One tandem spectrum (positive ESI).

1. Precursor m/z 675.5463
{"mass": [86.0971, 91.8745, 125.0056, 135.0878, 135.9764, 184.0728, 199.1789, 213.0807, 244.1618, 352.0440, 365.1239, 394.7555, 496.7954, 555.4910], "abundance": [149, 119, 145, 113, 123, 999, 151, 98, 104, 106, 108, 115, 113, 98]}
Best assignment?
Level 3: SM 32:1;O2 | C37H75N2O6P | [M+H]+. Only the total of carbons and double bonds is known. RT = 6.5 min.
Peak formulas, by exact mass: m/z 199.1789 C11H23N2O+; m/z 86.0971 C5H12N+

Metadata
Mass spectrometer: maXis
Study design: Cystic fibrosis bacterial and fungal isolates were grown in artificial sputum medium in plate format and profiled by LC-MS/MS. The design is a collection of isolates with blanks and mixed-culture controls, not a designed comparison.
This injection: run type: blank
Study: CF Strains ASM Media
Accession: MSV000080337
